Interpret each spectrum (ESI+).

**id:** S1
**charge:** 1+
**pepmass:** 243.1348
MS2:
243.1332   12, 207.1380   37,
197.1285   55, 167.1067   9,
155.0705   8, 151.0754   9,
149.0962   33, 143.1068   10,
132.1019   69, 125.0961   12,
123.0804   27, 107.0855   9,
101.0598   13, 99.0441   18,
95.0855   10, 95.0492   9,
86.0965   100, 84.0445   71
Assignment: Ion C11H19N2O4+, likely [M+H]+ of C11H18N2O4; structure open. Likely class: Carboxylic acids and derivatives. Estimated probability 0.92. Retention 1.8 min.
Peaks:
84.0445 C4H6NO+
86.0965 C5H12N+
95.0492 C6H7O+
95.0855 C7H11+
99.0441 C5H7O2+
101.0598 C5H9O2+
107.0855 C8H11+
123.0804 C8H11O+
125.0961 C8H13O+
132.1019 C6H14NO2+
143.1068 C8H15O2+
149.0962 C10H13O+ (CH6N2O3 lost)
151.0754 C9H11O2+ (C2H8N2O2 lost)
155.0705 C8H11O3+ (C3H8N2O lost)
167.1067 C10H15O2+ (CH4N2O2 lost)
197.1285 C10H17N2O2+ (CH2O2 lost)
243.1332 C11H19N2O4+ (precursor)
Possible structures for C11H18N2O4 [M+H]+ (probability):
Pyroglutamylleucine, CC(C)CC(NC(=O)C1CCC(=O)N1)C(=O)O, p=0.13
CC(C)CC1NC(=O)C(CCC(=O)O)NC1=O, p=0.03
none of these, p=0.84

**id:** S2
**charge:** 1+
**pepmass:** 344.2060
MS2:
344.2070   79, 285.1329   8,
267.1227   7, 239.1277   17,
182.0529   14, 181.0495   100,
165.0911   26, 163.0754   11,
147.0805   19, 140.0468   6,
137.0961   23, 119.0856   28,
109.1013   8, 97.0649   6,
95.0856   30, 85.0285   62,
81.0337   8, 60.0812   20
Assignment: CAR 10:2;O2, C17H29NO6, [M+H]+; acylcarnitine by its class-specific fragments. Retention 2.1 min.
Peaks:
60.0812 C3H10N+
81.0337 C5H5O+
85.0285 C4H5O2+
95.0856 C7H11+
97.0649 C6H9O+
109.1013 C8H13+
119.0856 C9H11+
137.0961 C9H13O+
147.0805 C10H11O+
163.0754 C10H11O2+
165.0911 C10H13O2+
181.0495 C9H9O4+
239.1277 C13H19O4+
267.1227 C14H19O5+ (C3H11NO lost)
285.1329 C14H21O6+ (C3H9N lost)
344.2070 C17H30NO6+ (precursor)

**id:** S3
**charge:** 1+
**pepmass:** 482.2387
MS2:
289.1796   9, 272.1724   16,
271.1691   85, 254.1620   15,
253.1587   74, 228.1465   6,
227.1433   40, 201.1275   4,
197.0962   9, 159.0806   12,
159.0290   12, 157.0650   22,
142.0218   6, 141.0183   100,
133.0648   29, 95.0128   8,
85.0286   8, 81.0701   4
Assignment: [M+NH4]+ of C24H32O9: 16-Glucuronide-estriol, CC12CCC3c4ccc(O)cc4CCC3C1CC(OC1OC(C(=O)O)C(O)C(O)C1O)C2O, or an isomer much like it. Likely class: Steroids and steroid derivatives. Estimated probability 0.96. Retention 2.3 min.
Peaks:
81.0701 C6H9+
85.0286 C4H5O2+
95.0128 C5H3O2+
133.0648 C9H9O+
141.0183 C6H5O4+
157.0650 C11H9O+
159.0290 C6H7O5+
159.0806 C11H11O+
197.0962 C14H13O+
227.1433 C16H19O+
253.1587 C18H21O+
271.1691 C18H23O2+
289.1796 C18H25O3+
Possible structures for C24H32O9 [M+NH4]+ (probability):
16-Glucuronide-estriol, CC12CCC3c4ccc(O)cc4CCC3C1CC(OC1OC(C(=O)O)C(O)C(O)C1O)C2O, p=0.28
16alpha,17alpha-estriol 17-O-(beta-glucuronate), CC12CCC3c4ccc(O)cc4CCC3C1CC(O)C2OC1OC(C(=O)O)C(O)C(O)C1O, p=0.22
estriol 3-glucuronide, CC12CCC3c4ccc(OC5OC(C(=O)O)C(O)C(O)C5O)cc4CCC3C1CC(O)C2O, p=0.17
CC12CCC3c4ccc(O)cc4CCC3C1CCC2(O)OC1OC(C(=O)O)C(O)C(O)C1O, p=0.05
none of these, p=0.28

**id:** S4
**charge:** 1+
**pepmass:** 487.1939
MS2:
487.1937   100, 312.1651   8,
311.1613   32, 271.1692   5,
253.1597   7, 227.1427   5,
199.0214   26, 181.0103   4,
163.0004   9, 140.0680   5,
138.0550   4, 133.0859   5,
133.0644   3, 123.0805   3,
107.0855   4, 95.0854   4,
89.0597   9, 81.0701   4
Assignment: [M+Na]+ of C24H32O9: 16-Glucuronide-estriol, CC12CCC3c4ccc(O)cc4CCC3C1CC(OC1OC(C(=O)O)C(O)C(O)C1O)C2O, or an isomer much like it. Likely class: Steroids and steroid derivatives. Estimated probability 0.94. Retention 2.3 min.
Peaks:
81.0701 C6H9+
89.0597 C4H9O2+
95.0854 C7H11+
107.0855 C8H11+
123.0805 C8H11O+
133.0644 C9H9O+
133.0859 C6H13O3+
163.0004 C6H4NaO4+
181.0103 C6H6NaO5+
199.0214 C6H8NaO6+
227.1427 C16H19O+
253.1597 C18H21O+
271.1692 C18H23O2+
311.1613 C18H24NaO3+
487.1937 C24H32NaO9+ (precursor)
Possible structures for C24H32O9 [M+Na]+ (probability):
16-Glucuronide-estriol, CC12CCC3c4ccc(O)cc4CCC3C1CC(OC1OC(C(=O)O)C(O)C(O)C1O)C2O, p=0.46
16alpha,17alpha-estriol 17-O-(beta-glucuronate), CC12CCC3c4ccc(O)cc4CCC3C1CC(O)C2OC1OC(C(=O)O)C(O)C(O)C1O, p=0.27
CC12CCC3c4ccc(O)cc4CCC3C1CCC2(O)OC1OC(C(=O)O)C(O)C(O)C1O, p=0.09
estriol 3-glucuronide, CC12CCC3c4ccc(OC5OC(C(=O)O)C(O)C(O)C5O)cc4CCC3C1CC(O)C2O, p=0.08
CC12CCC3c4ccc(OO)cc4CCC3C1CCC2OC1OC(C(=O)O)C(O)C(O)C1O, p=0.03
none of these, p=0.07

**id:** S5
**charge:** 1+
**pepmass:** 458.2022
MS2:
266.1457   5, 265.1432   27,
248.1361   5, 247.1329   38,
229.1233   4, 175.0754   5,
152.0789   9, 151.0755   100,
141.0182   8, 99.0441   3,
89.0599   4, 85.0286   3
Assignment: Ion C21H32NO10+, likely [M+NH4]+ of C21H28O10; structure open. Likely class: Organooxygen compounds. Estimated probability 0.98. Retention 2.4 min.
Peaks:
89.0599 C4H9O2+
141.0182 C6H5O4+
151.0755 C9H11O2+
175.0754 C11H11O2+
229.1233 C15H17O2+
247.1329 C15H19O3+
265.1432 C15H21O4+
Possible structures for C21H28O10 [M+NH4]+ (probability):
gamma-CEHC glucuronide, Cc1c(OC2OC(C(=O)O)C(O)C(O)C2O)cc2c(c1C)OC(C)(CCC(=O)O)CC2, p=0.45
none of these, p=0.55

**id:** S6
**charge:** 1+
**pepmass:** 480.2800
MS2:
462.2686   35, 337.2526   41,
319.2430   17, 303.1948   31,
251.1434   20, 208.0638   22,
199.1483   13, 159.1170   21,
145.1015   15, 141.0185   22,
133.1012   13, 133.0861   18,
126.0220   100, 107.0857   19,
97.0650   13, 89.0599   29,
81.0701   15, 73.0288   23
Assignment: Best ion formula, uncertain: C26H42NO5S+. Likely class: Steroids and steroid derivatives. Estimated probability 0.61. Retention 2.5 min.
Peaks:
73.0288 C3H5O2+
81.0701 C6H9+
97.0650 C6H9O+
107.0857 C8H11+
126.0220 C2H8NO3S+
133.1012 C10H13+
141.0185 C6H5O4+
145.1015 C11H13+
159.1170 C12H15+
199.1483 C15H19+
208.0638 C7H14NO4S+
251.1434 C18H19O+
303.1948 C19H27O3+
319.2430 C24H31+
337.2526 C24H33O+
462.2686 C26H40NO4S+ (H2O lost)

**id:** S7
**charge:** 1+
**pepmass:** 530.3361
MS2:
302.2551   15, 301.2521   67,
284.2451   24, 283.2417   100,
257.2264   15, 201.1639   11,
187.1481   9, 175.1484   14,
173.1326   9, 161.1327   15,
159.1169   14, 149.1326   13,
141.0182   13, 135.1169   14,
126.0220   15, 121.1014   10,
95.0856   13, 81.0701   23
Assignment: Ion C27H48NO9+, likely [M+NH4]+ of C27H44O9; structure open. Likely class: Steroids and steroid derivatives. Estimated probability 0.92. Retention 2.6 min.
Peaks:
81.0701 C6H9+
95.0856 C7H11+
121.1014 C9H13+
135.1169 C10H15+
141.0182 C6H5O4+
149.1326 C11H17+
159.1169 C12H15+
161.1327 C12H17+
173.1326 C13H17+
175.1484 C13H19+
187.1481 C14H19+
201.1639 C15H21+
257.2264 C19H29+
283.2417 C21H31+
301.2521 C21H33O+
Possible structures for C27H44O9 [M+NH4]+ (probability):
Pregnanetriol 3a-O-b-glucuronide, CC(O)C1(O)CCC2C3CCC4CC(OC5OC(C(=O)O)C(O)C(O)C5O)CCC4(C)C3CCC21C, p=0.14
CC12CCC(O)CC1CCC1C2CCC2(C)C(C(CO)OC3OC(C(=O)O)C(O)C(O)C3O)CCC12, p=0.04
none of these, p=0.82

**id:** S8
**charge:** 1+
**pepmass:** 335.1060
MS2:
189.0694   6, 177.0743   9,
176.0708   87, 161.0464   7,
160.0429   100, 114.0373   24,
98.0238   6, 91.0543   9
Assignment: Putatively Penicillin G (C16H18N2O4S, [M+H]+): CC1(C)SC2C(NC(=O)Cc3ccccc3)C(=O)N2C1C(=O)O. Belongs to Carboxylic acids and derivatives. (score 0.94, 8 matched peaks). Retention 2.8 min.
Peaks:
114.0373 C5H8NS+
160.0429 C6H10NO2S+
176.0708 C10H10NO2+

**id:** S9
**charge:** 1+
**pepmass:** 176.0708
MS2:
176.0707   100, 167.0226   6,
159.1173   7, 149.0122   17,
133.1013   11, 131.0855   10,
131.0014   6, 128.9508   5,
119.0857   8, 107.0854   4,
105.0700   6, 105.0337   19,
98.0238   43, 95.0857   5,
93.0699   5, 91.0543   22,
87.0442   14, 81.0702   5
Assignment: The ion is C10H10NO2+. May be an in-source fragment. Estimated probability 0.93. Retention 2.8 min.
Peaks:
87.0442 C4H7O2+ (C6H3N lost)
91.0543 C7H7+ (C3H3NO2 lost)
93.0699 C7H9+ (C3HNO2 lost)
98.0238 C4H4NO2+ (C6H6 lost)
105.0337 C7H5O+ (C3H5NO lost)
105.0700 C8H9+ (C2HNO2 lost)
176.0707 C10H10NO2+ (precursor)

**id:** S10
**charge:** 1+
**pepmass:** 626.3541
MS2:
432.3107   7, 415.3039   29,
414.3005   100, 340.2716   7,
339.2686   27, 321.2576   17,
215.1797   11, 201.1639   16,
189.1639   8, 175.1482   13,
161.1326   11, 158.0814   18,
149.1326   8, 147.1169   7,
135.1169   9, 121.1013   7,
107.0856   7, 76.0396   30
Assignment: Ion C32H52NO11+, likely [M+H]+ of C32H51NO11; structure open. Likely class: Steroids and steroid derivatives. Estimated probability 0.97. Retention 2.8 min.
Peaks:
76.0396 C2H6NO2+
107.0856 C8H11+
121.1013 C9H13+
135.1169 C10H15+
147.1169 C11H15+
149.1326 C11H17+
158.0814 C7H12NO3+
161.1326 C12H17+
175.1482 C13H19+
189.1639 C14H21+
201.1639 C15H21+
215.1797 C16H23+
321.2576 C24H33+
339.2686 C24H35O+
414.3005 C26H40NO3+
432.3107 C26H42NO4+
Possible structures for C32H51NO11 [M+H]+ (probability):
Glycochenodeoxycholic acid 3-glucuronide, CC(CCC(=O)NCC(=O)O)C1CCC2C3C(O)CC4CC(OC5OC(C(=O)O)C(O)C(O)C5O)CCC4(C)C3CCC12C, p=0.17
CC(CCC(=O)NCC(=O)O)C1CCC2C3CCC4CC(OC5OC(C(=O)O)C(O)C(O)C5O)CCC4(C)C3CC(O)C12C (in silico), p=0.12
none of these, p=0.71

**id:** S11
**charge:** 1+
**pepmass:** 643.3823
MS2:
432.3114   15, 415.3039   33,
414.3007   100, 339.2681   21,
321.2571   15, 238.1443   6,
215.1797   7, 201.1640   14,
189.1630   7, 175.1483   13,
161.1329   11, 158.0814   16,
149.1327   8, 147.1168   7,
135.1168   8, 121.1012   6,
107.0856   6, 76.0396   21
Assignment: Ion C32H55N2O11+, likely [M+NH4]+ of C32H51NO11; structure open. Likely class: Steroids and steroid derivatives. Estimated probability 0.93. Retention 2.8 min.
Peaks:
76.0396 C2H6NO2+
107.0856 C8H11+
121.1012 C9H13+
135.1168 C10H15+
147.1168 C11H15+
149.1327 C11H17+
158.0814 C7H12NO3+
161.1329 C12H17+
175.1483 C13H19+
189.1630 C14H21+
201.1640 C15H21+
215.1797 C16H23+
238.1443 C13H20NO3+
321.2571 C24H33+
339.2681 C24H35O+
414.3007 C26H40NO3+
432.3114 C26H42NO4+
Possible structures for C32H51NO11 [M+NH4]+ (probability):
Glycochenodeoxycholic acid 3-glucuronide, CC(CCC(=O)NCC(=O)O)C1CCC2C3C(O)CC4CC(OC5OC(C(=O)O)C(O)C(O)C5O)CCC4(C)C3CCC12C, p=0.30
none of these, p=0.70

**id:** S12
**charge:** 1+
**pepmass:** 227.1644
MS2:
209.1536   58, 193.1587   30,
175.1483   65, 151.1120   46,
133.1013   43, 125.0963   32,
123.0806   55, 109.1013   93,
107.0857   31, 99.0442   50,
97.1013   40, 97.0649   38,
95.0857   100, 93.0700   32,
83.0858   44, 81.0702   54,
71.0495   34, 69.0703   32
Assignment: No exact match. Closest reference: Walleminone, C=C1CC(O)C(O)C(C)C(=O)CC2C1CC2(C)C ([M+H]+ 253.1798), shifted by -26.0157 (-C2H2). (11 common, 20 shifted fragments) Formula C13H22O3, [M+H]+. The formula is firmer than the structure. Retention 3.1 min.
Peaks:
69.0703 C5H9+
71.0495 C4H7O+
81.0702 C6H9+
83.0858 C6H11+
93.0700 C7H9+
95.0857 C7H11+
97.0649 C6H9O+
97.1013 C7H13+
99.0442 C5H7O2+
107.0857 C8H11+
109.1013 C8H13+
123.0806 C8H11O+
125.0963 C8H13O+
133.1013 C10H13+ (C3H10O3 lost)
151.1120 C10H15O+ (C3H8O2 lost)
209.1536 C13H21O2+ (H2O lost)

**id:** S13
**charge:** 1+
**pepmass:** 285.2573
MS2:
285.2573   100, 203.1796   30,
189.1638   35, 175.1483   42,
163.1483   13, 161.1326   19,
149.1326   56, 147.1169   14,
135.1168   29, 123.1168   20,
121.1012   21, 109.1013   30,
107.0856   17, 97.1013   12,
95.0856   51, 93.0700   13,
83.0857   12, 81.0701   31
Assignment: The ion is C21H33+. Estimated probability 1.00. Retention 3.2 min.
Peaks:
81.0701 C6H9+
83.0857 C6H11+
93.0700 C7H9+
95.0856 C7H11+
97.1013 C7H13+
107.0856 C8H11+
109.1013 C8H13+
121.1012 C9H13+
123.1168 C9H15+
135.1168 C10H15+
147.1169 C11H15+
149.1326 C11H17+
161.1326 C12H17+
163.1483 C12H19+
175.1483 C13H19+
189.1638 C14H21+ (C7H12 lost)
203.1796 C15H23+ (C6H10 lost)
285.2573 C21H33+ (precursor)
Possible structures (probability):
pregnanediol, CC(O)C1CCC2C3CCC4CC(O)CCC4(C)C3CCC12C as [M+H-2H2O]+, p=0.30
C=C1CCC(=CC=C2CCCC3(C)C(C)CCC23)CC1C as [M+H]+, p=0.06
bolasterone m, CC1CC2CC(O)CCC2(C)C2CCC3(C)C(CCC3(C)O)C12 as [M+H-2H2O]+, p=0.03
none of these, p=0.61

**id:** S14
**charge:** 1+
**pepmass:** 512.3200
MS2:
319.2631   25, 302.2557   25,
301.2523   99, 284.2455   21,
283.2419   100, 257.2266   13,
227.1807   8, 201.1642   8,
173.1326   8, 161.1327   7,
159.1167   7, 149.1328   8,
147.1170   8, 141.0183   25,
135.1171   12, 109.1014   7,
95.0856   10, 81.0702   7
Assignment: Ion C27H46NO8+, likely [M+NH4]+ of C27H42O8; structure open. Likely class: Steroids and steroid derivatives. Estimated probability 0.96. Retention 3.3 min.
Peaks:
81.0702 C6H9+
95.0856 C7H11+
109.1014 C8H13+
135.1171 C10H15+
141.0183 C6H5O4+
147.1170 C11H15+
149.1328 C11H17+
159.1167 C12H15+
161.1327 C12H17+
173.1326 C13H17+
201.1642 C15H21+
227.1807 C17H23+
257.2266 C19H29+
283.2419 C21H31+
301.2523 C21H33O+
319.2631 C21H35O2+
Possible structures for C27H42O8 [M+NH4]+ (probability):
CC(=O)C1CCC2C3CCC4CC(OC5OC(C(=O)O)C(O)C(O)C5O)CCC4(C)C3CCC12C (in silico), p=0.19
none of these, p=0.81

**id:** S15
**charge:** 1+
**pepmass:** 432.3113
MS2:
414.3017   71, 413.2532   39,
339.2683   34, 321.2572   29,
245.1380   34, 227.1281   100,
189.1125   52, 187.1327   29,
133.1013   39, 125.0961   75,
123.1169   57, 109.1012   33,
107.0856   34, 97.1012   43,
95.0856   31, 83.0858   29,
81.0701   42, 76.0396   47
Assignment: The ion is C26H42NO4+. Likely class: Steroids and steroid derivatives. Estimated probability 0.99. Retention 3.4 min.
Peaks:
76.0396 C2H6NO2+
81.0701 C6H9+
83.0858 C6H11+
95.0856 C7H11+
97.1012 C7H13+
107.0856 C8H11+
109.1012 C8H13+
123.1169 C9H15+
125.0961 C8H13O+
133.1013 C10H13+
187.1327 C10H19O3+
189.1125 C9H17O4+
227.1281 C12H19O4+
321.2572 C24H33+
339.2683 C24H35O+ (C2H7NO3 lost)
414.3017 C26H40NO3+ (H2O lost)

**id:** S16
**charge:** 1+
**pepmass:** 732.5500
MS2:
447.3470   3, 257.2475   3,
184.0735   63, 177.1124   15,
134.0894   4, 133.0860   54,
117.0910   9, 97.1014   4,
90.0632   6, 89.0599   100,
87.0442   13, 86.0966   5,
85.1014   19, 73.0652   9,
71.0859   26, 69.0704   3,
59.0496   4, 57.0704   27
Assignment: phosphatidylcholine; PC 32:1; C40H78NO8P; [M+H]+. Retention 4.6 min.
Peaks:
57.0704 C4H9+
71.0859 C5H11+
73.0652 C4H9O+
85.1014 C6H13+
86.0966 C5H12N+
87.0442 C4H7O2+
97.1014 C7H13+
117.0910 C6H13O2+
184.0735 C5H15NO4P+

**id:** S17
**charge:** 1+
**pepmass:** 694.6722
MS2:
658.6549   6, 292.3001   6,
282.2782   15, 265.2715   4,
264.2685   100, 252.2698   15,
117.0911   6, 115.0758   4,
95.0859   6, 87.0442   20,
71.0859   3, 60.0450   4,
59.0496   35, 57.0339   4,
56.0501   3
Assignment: Lipid Cer 44:1;O3 (C44H87NO4, [M+H]+); chains and positions are not fixed. Estimated probability 0.93. Retention 5.9 min.
Peaks:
59.0496 C3H7O+
60.0450 C2H6NO+
87.0442 C4H7O2+
95.0859 C7H11+
117.0911 C6H13O2+
252.2698 C17H34N+
264.2685 C18H34N+
282.2782 C18H36NO+
292.3001 C20H38N+

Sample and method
Species: Homo sapiens
Acquired on: Q Exactive
Study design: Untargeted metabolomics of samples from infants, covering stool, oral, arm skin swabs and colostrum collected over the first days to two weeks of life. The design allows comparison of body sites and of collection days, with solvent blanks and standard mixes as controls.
Sample: method: C18 reverse phase, positive ESI, Q Exactive; material: feces; extract: ethanol-water (9:1); time: day 1
